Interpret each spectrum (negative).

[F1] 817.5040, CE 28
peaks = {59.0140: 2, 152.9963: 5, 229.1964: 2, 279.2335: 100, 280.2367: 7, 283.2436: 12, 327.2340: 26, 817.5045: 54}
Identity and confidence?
phosphatidylglycerol (or its isomer BMP); PG 18:2_22:6; C46H75O10P; [M-H]-. Eluted at 454 s.
Peak assignments: 152.9963 = C3H6O5P-; 279.2335 = C18H31O2-; 283.2436 = C21H31-; 327.2340 = C22H31O2-; 817.5045 = C46H74O10P- (precursor)

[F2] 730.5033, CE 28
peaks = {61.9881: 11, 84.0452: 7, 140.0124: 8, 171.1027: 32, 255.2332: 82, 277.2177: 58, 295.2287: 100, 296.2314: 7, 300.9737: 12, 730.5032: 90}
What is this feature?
Composition C39H73NO9P-; not identified further. Likely class: Glycerophospholipids. Eluted at 454 s.
Peak assignments: 84.0452 = C4H6NO-; 140.0124 = C2H7NO4P-; 171.1027 = C9H15O3-; 255.2332 = C16H31O2-; 277.2177 = C18H29O2-; 295.2287 = C18H31O3-; 730.5032 = C39H73NO9P- (precursor)

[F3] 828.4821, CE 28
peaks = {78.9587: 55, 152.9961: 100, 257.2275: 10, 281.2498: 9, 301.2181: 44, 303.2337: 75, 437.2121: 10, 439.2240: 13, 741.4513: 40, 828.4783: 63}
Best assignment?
Fragments are those of a phosphatidylserine. Mass fits PS 20:4_20:5, C46H72NO10P, as [M-H]-. Eluted at 455 s.
Peak assignments: 78.9587 = O3P-; 152.9961 = C3H6O5P-; 257.2275 = C19H29-; 281.2498 = C18H33O2-; 301.2181 = C20H29O2-; 303.2337 = C20H31O2-; 741.4513 = C43H66O8P- (C3H5NO2 lost); 828.4783 = C46H71NO10P- (precursor)

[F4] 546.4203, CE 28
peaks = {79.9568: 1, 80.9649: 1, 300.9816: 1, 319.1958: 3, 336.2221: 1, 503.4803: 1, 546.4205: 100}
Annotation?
Likely formula C30H61NO5S ([M-H]-, ion C30H60NO5S-). Likely class: Fatty Acyls. Eluted at 455 s.
Peak assignments: 80.9649 = HO3S-; 319.1958 = C16H31O4S-; 336.2221 = C16H34NO4S-; 546.4205 = C30H60NO5S- (precursor)
Chance of each structure for C30H61NO5S [M-H]-: 3-hydroxy-2-(tetradecanoylamino)hexadecane-1-sulfonic acid, CCCCCCCCCCCCCC(=O)NC(CS(=O)(=O)O)C(O)CCCCCCCCCCCCC, p=0.48; something else, p=0.52

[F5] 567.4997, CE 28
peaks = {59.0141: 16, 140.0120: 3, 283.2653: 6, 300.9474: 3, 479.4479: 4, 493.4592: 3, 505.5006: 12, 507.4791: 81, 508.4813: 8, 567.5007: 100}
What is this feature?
Composition C35H67O5-; not identified further. Eluted at 456 s.
Peak assignments: 59.0141 = C2H3O2-; 283.2653 = C18H35O2-; 479.4479 = C31H59O3- (C4H8O2 lost); 505.5006 = C34H65O2- (CH2O3 lost); 507.4791 = C33H63O3- (C2H4O2 lost); 567.5007 = C35H67O5- (precursor)

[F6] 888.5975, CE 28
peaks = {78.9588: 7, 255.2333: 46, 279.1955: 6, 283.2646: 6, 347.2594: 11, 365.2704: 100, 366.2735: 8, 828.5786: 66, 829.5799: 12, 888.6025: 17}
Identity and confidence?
Lipid PC 38:3;O2 (C46H86NO10P, [M+HCOO]-); chains and positions are not fixed. Eluted at 457 s.
Peak assignments: 78.9588 = O3P-; 255.2333 = C16H31O2-; 283.2646 = C18H35O2-; 347.2594 = C22H35O3-; 365.2704 = C22H37O4-; 828.5786 = C45H83NO10P- (C2H4O2 lost); 888.6025 = C47H87NO12P- (precursor)

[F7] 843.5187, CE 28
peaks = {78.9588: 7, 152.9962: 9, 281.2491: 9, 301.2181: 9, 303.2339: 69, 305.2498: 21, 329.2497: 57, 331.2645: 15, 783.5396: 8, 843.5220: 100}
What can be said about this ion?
Lipid: PG 20:4_22:5 (C48H77O10P, [M-H]-). Chain lengths come from the fragments; sn-positions and double-bond positions are open. Eluted at 458 s.
Peak assignments: 78.9588 = O3P-; 152.9962 = C3H6O5P-; 281.2491 = C18H33O2-; 301.2181 = C20H29O2-; 303.2339 = C20H31O2-; 305.2498 = C20H33O2-; 329.2497 = C22H33O2-; 331.2645 = C22H35O2-; 843.5220 = C48H76O10P- (precursor)

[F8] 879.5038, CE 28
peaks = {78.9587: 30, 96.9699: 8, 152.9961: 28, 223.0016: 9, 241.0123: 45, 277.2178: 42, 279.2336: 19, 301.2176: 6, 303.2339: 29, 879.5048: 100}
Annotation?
Level 3: PI 18:3_20:4 | C47H77O13P | [M-H]-. Eluted at 458 s.
Peak assignments: 78.9587 = O3P-; 96.9699 = H2O4P-; 152.9961 = C3H6O5P-; 223.0016 = C6H8O7P-; 241.0123 = C6H10O8P-; 277.2178 = C18H29O2-; 279.2336 = C18H31O2-; 301.2176 = C20H29O2-; 303.2339 = C20H31O2-; 879.5048 = C47H76O13P- (precursor)

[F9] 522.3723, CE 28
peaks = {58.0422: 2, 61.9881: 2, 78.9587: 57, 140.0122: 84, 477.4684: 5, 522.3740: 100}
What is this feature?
C30H53NO4P- fits the precursor and fragments; [M-H]- of C30H54NO4P. Structure not assigned. Eluted at 458 s.
Peak assignments: 78.9587 = O3P-; 140.0122 = C2H7NO4P-; 522.3740 = C30H53NO4P- (precursor)

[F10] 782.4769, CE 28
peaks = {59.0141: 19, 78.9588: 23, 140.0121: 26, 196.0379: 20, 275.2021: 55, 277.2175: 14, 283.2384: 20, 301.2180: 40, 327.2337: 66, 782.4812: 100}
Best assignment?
Level 3: PE 40:10 | C45H70NO8P | [M-H]-. Eluted at 459 s.
Peak assignments: 59.0141 = C2H3O2-; 78.9588 = O3P-; 140.0121 = C2H7NO4P-; 196.0379 = C5H11NO5P-; 275.2021 = C18H27O2-; 277.2175 = C18H29O2-; 301.2180 = C20H29O2-; 327.2337 = C22H31O2-; 782.4812 = C45H69NO8P- (precursor)

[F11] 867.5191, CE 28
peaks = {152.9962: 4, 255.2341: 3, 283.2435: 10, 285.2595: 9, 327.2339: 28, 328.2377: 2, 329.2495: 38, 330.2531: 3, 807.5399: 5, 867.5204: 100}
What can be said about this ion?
[M-H]- of PG 22:5_22:6, C50H77O10P (rule-based lipid annotation). Eluted at 459 s.
Peak assignments: 152.9962 = C3H6O5P-; 255.2341 = C16H31O2-; 283.2435 = C21H31-; 285.2595 = C21H33-; 327.2339 = C22H31O2-; 329.2495 = C22H33O2-; 867.5204 = C50H76O10P- (precursor)

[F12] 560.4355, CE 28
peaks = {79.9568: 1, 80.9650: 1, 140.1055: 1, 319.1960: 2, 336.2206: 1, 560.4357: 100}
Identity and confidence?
Likely formula C31H63NO5S ([M-H]-, ion C31H62NO5S-). Likely class: Fatty Acyls. Eluted at 460 s.
Peak assignments: 80.9650 = HO3S-; 319.1960 = C16H31O4S-; 560.4357 = C31H62NO5S- (precursor)
Chance of each structure for C31H63NO5S [M-H]-: 3-hydroxy-2-(pentadecanoylamino)hexadecane-1-sulfonic acid, CCCCCCCCCCCCCCC(=O)NC(CS(=O)(=O)O)C(O)CCCCCCCCCCCCC, p=0.30; CC(C)CCCCCCCCCCCC(=O)NC(CS(=O)(=O)O)C(O)CCCCCCCCCCC(C)C (in silico), p=0.03; something else, p=0.67

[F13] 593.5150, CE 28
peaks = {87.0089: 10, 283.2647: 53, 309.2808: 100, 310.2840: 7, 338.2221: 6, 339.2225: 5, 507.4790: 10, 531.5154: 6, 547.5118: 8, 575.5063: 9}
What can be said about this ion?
Best ion formula, uncertain: C37H69O5-. Eluted at 460 s.
Peak assignments: 87.0089 = C3H3O3-; 283.2647 = C18H35O2-; 309.2808 = C20H37O2-; 507.4790 = C33H63O3- (C4H6O2 lost); 531.5154 = C36H67O2- (CH2O3 lost); 547.5118 = C36H67O3- (CH2O2 lost); 575.5063 = C37H67O4- (H2O lost)

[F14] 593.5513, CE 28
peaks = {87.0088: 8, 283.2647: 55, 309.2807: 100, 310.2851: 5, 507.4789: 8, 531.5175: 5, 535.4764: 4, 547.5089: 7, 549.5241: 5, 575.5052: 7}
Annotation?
Composition C38H73O4-; not identified further. Likely class: Fatty Acyls. Eluted at 460 s.
Peak assignments: 87.0088 = C3H3O3-; 283.2647 = C18H35O2-; 309.2807 = C20H37O2-; 507.4789 = C33H63O3- (C5H10O lost); 531.5175 = C36H67O2- (C2H6O2 lost); 547.5089 = C36H67O3- (C2H6O lost); 549.5241 = C36H69O3- (C2H4O lost)

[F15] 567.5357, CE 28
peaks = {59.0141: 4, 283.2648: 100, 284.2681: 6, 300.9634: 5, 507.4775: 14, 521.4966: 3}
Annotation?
Composition C36H71O4-; not identified further. Eluted at 461 s.
Peak assignments: 283.2648 = C18H35O2-; 507.4775 = C33H63O3- (C3H8O lost)

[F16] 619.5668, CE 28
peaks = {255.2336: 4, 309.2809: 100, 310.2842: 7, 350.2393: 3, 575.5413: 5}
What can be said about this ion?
Composition C40H75O4-; not identified further. Likely class: Fatty Acyls. Eluted at 461 s.
Peak assignments: 255.2336 = C16H31O2-; 309.2809 = C20H37O2-; 575.5413 = C38H71O3- (C2H4O lost)

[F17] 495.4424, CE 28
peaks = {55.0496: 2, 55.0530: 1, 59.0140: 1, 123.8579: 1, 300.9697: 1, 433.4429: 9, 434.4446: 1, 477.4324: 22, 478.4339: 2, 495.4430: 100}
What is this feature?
Likely formula C31H60O4 ([M-H]-, ion C31H59O4-). Likely class: Fatty Acyls. Eluted at 461 s.
Peak assignments: 433.4429 = C30H57O- (CH2O3 lost); 477.4324 = C31H57O3- (H2O lost); 495.4430 = C31H59O4- (precursor)

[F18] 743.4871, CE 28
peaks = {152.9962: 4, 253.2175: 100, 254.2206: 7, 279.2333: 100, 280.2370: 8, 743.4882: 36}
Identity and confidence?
PG 16:1_18:2, C40H73O10P, [M-H]-; phosphatidylglycerol (or its isomer BMP) by its class-specific fragments. Eluted at 461 s.
Peak assignments: 152.9962 = C3H6O5P-; 253.2175 = C16H29O2-; 279.2333 = C18H31O2-; 743.4882 = C40H72O10P- (precursor)

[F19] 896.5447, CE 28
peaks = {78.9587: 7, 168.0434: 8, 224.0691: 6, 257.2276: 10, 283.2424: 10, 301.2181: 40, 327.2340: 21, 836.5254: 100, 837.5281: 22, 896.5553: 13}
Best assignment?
Fragments are those of a phosphatidylcholine. Mass fits PC 20:5_22:6, C50H78NO8P, as [M+HCOO]-. Double-bond positions are not determined. Eluted at 461 s.
Peak assignments: 78.9587 = O3P-; 168.0434 = C4H11NO4P-; 224.0691 = C7H15NO5P-; 257.2276 = C19H29-; 283.2424 = C21H31-; 301.2181 = C20H29O2-; 327.2340 = C22H31O2-; 836.5254 = C49H75NO8P- (C2H4O2 lost); 896.5553 = C51H79NO10P- (precursor)

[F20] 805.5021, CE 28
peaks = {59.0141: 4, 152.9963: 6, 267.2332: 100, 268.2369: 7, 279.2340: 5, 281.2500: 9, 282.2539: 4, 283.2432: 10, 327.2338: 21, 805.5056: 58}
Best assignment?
Lipid: PG 17:1_22:6 (C45H75O10P, [M-H]-). Eluted at 461 s.
Peak assignments: 59.0141 = C2H3O2-; 152.9963 = C3H6O5P-; 267.2332 = C17H31O2-; 279.2340 = C18H31O2-; 281.2500 = C18H33O2-; 283.2432 = C21H31-; 327.2338 = C22H31O2-; 805.5056 = C45H74O10P- (precursor)

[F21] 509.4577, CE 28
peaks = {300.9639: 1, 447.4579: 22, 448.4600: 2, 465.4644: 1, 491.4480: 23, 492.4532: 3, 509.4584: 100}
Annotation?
Likely formula C32H62O4 ([M-H]-, ion C32H61O4-). Likely class: Fatty Acyls. Eluted at 462 s.
Peak assignments: 447.4579 = C31H59O- (CH2O3 lost); 491.4480 = C32H59O3- (H2O lost); 509.4584 = C32H61O4- (precursor)
Chance of each structure for C32H62O4 [M-H]-: dotriacontanedioic acid, O=C(O)CCCCCCCCCCCCCCCCCCCCCCCCCCCCCCC(=O)O, p=0.30; 15,16-dimethyltriacontanedioic acid, CC(CCCCCCCCCCCCCC(=O)O)C(C)CCCCCCCCCCCCCC(=O)O, p=0.04; something else, p=0.66

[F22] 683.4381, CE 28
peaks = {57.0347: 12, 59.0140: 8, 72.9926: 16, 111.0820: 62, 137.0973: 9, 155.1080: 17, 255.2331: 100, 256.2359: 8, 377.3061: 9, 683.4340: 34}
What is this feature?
Best ion formula, uncertain: C37H63O11-. Eluted at 462 s.
Peak assignments: 57.0347 = C3H5O-; 59.0140 = C2H3O2-; 72.9926 = C2HO3-; 111.0820 = C7H11O-; 137.0973 = C9H13O-; 155.1080 = C9H15O2-; 255.2331 = C16H31O2-; 377.3061 = C24H41O3-; 683.4340 = C37H63O11- (precursor)
Chance of each structure for C37H64O11 [M-H]-: Kijimicin, CCC(O)C1(C)CC(C)C(O)(C2CC(C)C(C3(C)CCC(C4CCC5(O4)OC(C(C)C(OC)C(C)C(=O)O)C(C)C(OC)C5C)O3)O2)O1, p=0.17; CCC1(C2OC(C3OC(O)(CO)C(C)CC3C)CC2C)CCC(C2(C)CCC3(CC(O)C(C)C(C(C)C(OC)C(C)C(=O)OC)O3)O2)O1, p=0.05; CCC1(C2OC(C3OC(CO)(OC)C(C)CC3C)CC2C)CCC(C2(C)CCC3(CC(O)C(C)C(C(C)C(OC)C(C)C(=O)O)O3)O2)O1, p=0.04; CCC1(C2CCC(CC)(C3OC(C4OC(O)(CO)C(C)CC4C)CC3C)O2)CCC2(CC(O)C(C)C(C(C)C(OC)C(C)C(=O)O)O2)O1, p=0.03; something else, p=0.71

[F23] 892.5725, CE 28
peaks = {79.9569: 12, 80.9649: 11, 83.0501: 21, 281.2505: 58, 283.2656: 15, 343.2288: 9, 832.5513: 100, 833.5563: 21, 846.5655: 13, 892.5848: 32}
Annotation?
Composition C49H83NO11P-; not identified further. Likely class: Glycerophospholipids. Eluted at 463 s.
Peak assignments: 83.0501 = C5H7O-; 283.2656 = C18H35O2-; 343.2288 = C22H31O3-; 832.5513 = C47H79NO9P- (C2H4O2 lost); 846.5655 = C48H81NO9P- (CH2O2 lost)

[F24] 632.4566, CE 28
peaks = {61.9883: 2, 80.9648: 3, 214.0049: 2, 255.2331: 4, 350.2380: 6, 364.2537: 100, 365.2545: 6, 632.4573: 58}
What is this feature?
Composition C34H66NO7S-; not identified further. Likely class: Fatty Acyls. This ion alone may not settle the call. Eluted at 464 s.
Peak assignments: 350.2380 = C17H36NO4S-; 364.2537 = C18H38NO4S-; 632.4573 = C34H66NO7S- (precursor)

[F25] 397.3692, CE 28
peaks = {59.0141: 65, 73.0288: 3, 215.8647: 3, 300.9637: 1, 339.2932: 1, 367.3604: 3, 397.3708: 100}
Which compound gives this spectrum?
Composition C25H49O3-; not identified further. Likely class: Fatty Acyls. Eluted at 464 s.
Peak assignments: 59.0141 = C2H3O2-; 73.0288 = C3H5O2-; 397.3708 = C25H49O3- (precursor)

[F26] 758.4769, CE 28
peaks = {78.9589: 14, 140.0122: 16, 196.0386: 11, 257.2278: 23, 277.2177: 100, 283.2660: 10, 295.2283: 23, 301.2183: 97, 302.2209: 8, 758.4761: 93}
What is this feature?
phosphatidylethanolamine; PE 18:3_20:5; C43H70NO8P; [M-H]-. Double-bond positions are not determined. Eluted at 465 s.
Peak assignments: 78.9589 = O3P-; 140.0122 = C2H7NO4P-; 196.0386 = C5H11NO5P-; 257.2278 = C19H29-; 277.2177 = C18H29O2-; 295.2283 = C18H31O3-; 301.2183 = C20H29O2-; 758.4761 = C43H69NO8P- (precursor)

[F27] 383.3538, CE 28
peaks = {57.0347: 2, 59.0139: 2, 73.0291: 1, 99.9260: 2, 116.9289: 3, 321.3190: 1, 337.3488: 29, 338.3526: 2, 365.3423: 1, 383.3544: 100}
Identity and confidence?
Composition C24H47O3-; not identified further. Likely class: Fatty Acyls. Eluted at 465 s.
Peak assignments: 57.0347 = C3H5O-; 59.0139 = C2H3O2-; 73.0291 = C3H5O2-; 337.3488 = C23H45O- (CH2O2 lost); 365.3423 = C24H45O2- (H2O lost); 383.3544 = C24H47O3- (precursor)

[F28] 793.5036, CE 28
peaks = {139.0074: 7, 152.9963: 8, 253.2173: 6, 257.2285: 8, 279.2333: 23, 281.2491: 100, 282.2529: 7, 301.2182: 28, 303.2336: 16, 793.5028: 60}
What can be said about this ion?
[M-H]- of PG 38:6, C44H75O10P (rule-based lipid annotation). Eluted at 465 s.
Peak assignments: 152.9963 = C3H6O5P-; 253.2173 = C16H29O2-; 257.2285 = C19H29-; 279.2333 = C18H31O2-; 281.2491 = C18H33O2-; 301.2182 = C20H29O2-; 303.2336 = C20H31O2-; 793.5028 = C44H74O10P- (precursor)

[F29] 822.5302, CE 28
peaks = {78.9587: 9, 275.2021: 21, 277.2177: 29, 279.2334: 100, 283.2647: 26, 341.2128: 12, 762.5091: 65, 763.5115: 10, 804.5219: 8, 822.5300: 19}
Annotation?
[M+HCOO]- of PC 36:6, C44H76NO8P (rule-based lipid annotation). Eluted at 465 s.
Peak assignments: 78.9587 = O3P-; 275.2021 = C18H27O2-; 277.2177 = C18H29O2-; 279.2334 = C18H31O2-; 283.2647 = C18H35O2-; 341.2128 = C22H29O3-; 762.5091 = C43H73NO8P- (C2H4O2 lost); 804.5219 = C45H75NO9P- (H2O lost); 822.5300 = C45H77NO10P- (precursor)

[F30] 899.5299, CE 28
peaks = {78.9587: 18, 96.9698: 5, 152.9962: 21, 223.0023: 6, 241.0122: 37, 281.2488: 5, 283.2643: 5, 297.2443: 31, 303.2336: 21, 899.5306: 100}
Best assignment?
Likely formula C47H81O14P ([M-H]-, ion C47H80O14P-). Likely class: Glycerophospholipids. Eluted at 466 s.
Peak assignments: 78.9587 = O3P-; 96.9698 = H2O4P-; 152.9962 = C3H6O5P-; 223.0023 = C6H8O7P-; 241.0122 = C6H10O8P-; 281.2488 = C18H33O2-; 283.2643 = C18H35O2-; 297.2443 = C18H33O3-; 303.2336 = C20H31O2-; 899.5306 = C47H80O14P- (precursor)

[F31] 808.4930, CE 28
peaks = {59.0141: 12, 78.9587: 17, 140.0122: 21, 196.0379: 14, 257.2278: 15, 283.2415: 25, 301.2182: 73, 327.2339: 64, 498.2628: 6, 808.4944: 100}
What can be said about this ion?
Level 3: PE 20:5_22:6 | C47H72NO8P | [M-H]-. Eluted at 467 s.
Peak assignments: 59.0141 = C2H3O2-; 78.9587 = O3P-; 140.0122 = C2H7NO4P-; 196.0379 = C5H11NO5P-; 257.2278 = C19H29-; 301.2182 = C20H29O2-; 327.2339 = C22H31O2-; 498.2628 = C25H41NO7P-; 808.4944 = C47H71NO8P- (precursor)

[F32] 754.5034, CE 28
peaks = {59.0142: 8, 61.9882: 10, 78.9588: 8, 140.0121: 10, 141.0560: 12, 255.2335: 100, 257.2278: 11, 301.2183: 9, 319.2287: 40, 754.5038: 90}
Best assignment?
Likely formula C41H74NO9P ([M-H]-, ion C41H73NO9P-). Likely class: Glycerophospholipids. Eluted at 467 s.
Peak assignments: 59.0142 = C2H3O2-; 78.9588 = O3P-; 140.0121 = C2H7NO4P-; 141.0560 = C7H9O3-; 255.2335 = C16H31O2-; 257.2278 = C19H29-; 301.2183 = C20H29O2-; 319.2287 = C20H31O3-; 754.5038 = C41H73NO9P- (precursor)

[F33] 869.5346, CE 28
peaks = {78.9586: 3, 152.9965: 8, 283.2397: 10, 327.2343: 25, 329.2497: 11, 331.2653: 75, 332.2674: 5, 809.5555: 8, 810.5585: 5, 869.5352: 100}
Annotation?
PG 44:10, C50H79O10P, [M-H]-; phosphatidylglycerol (or its isomer BMP) by its class-specific fragments. Eluted at 468 s.
Peak assignments: 78.9586 = O3P-; 152.9965 = C3H6O5P-; 327.2343 = C22H31O2-; 329.2497 = C22H33O2-; 331.2653 = C22H35O2-; 869.5352 = C50H78O10P- (precursor)

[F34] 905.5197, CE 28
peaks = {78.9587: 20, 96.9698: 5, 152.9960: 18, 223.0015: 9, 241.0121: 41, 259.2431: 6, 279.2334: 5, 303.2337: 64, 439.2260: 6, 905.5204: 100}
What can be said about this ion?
PI 20:4_20:4, C49H79O13P, [M-H]-; phosphatidylinositol by its class-specific fragments. Chain lengths come from the fragments; sn-positions and double-bond positions are open. Eluted at 468 s.
Peak assignments: 78.9587 = O3P-; 96.9698 = H2O4P-; 152.9960 = C3H6O5P-; 223.0015 = C6H8O7P-; 241.0121 = C6H10O8P-; 259.2431 = C19H31-; 279.2334 = C18H31O2-; 303.2337 = C20H31O2-; 439.2260 = C23H36O6P-; 905.5204 = C49H78O13P- (precursor)

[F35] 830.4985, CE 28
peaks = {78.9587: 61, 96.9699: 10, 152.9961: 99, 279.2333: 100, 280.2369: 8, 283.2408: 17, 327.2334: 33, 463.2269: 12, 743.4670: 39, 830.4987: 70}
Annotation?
[M-H]- of PS 18:2_22:6, C46H74NO10P (rule-based lipid annotation). Eluted at 468 s.
Peak assignments: 78.9587 = O3P-; 96.9699 = H2O4P-; 152.9961 = C3H6O5P-; 279.2333 = C18H31O2-; 327.2334 = C22H31O2-; 463.2269 = C25H36O6P-; 743.4670 = C43H68O8P- (C3H5NO2 lost); 830.4987 = C46H73NO10P- (precursor)

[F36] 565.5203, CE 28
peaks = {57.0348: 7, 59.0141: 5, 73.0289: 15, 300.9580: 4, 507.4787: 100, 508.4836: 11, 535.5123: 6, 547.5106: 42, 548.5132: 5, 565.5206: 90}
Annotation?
Composition C36H69O4-; not identified further. Eluted at 468 s.
Peak assignments: 57.0348 = C3H5O-; 59.0141 = C2H3O2-; 73.0289 = C3H5O2-; 507.4787 = C33H63O3- (C3H6O lost); 535.5123 = C35H67O3- (CH2O lost); 547.5106 = C36H67O3- (H2O lost); 565.5206 = C36H69O4- (precursor)

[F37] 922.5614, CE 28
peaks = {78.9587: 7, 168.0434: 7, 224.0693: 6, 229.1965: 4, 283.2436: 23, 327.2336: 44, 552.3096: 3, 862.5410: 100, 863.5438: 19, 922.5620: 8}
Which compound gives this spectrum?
[M+HCOO]- of PC 22:6_22:6, C52H80NO8P (rule-based lipid annotation). Eluted at 469 s.
Peak assignments: 78.9587 = O3P-; 168.0434 = C4H11NO4P-; 224.0693 = C7H15NO5P-; 229.1965 = C17H25-; 283.2436 = C21H31-; 327.2336 = C22H31O2-; 862.5410 = C51H77NO8P- (C2H4O2 lost); 922.5620 = C53H81NO10P- (precursor)

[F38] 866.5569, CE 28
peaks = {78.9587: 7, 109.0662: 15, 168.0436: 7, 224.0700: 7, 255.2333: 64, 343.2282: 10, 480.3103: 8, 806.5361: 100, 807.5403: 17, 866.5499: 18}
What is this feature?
Lipid PC 38:6;O (C46H80NO9P, [M+HCOO]-); chains and positions are not fixed. Eluted at 469 s.
Peak assignments: 78.9587 = O3P-; 109.0662 = C7H9O-; 168.0436 = C4H11NO4P-; 224.0700 = C7H15NO5P-; 255.2333 = C16H31O2-; 343.2282 = C22H31O3-; 480.3103 = C23H47NO7P-; 806.5361 = C45H77NO9P- (C2H4O2 lost); 866.5499 = C47H81NO11P- (precursor)

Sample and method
Source: Mus musculus
MS platform: Thermo Q Exactive HF hybrid Orbitrap
Preparation in this study: Liver homogenised in PBS, SPLASH internal standards, Bligh-Dyer extraction, resuspended in methanol:chloroform 9:1; Vanquish UHPLC with Q Exactive HF, data-dependent acquisition, positive and negative ESI.
Material: liver
Medium: standard chow diet
Title: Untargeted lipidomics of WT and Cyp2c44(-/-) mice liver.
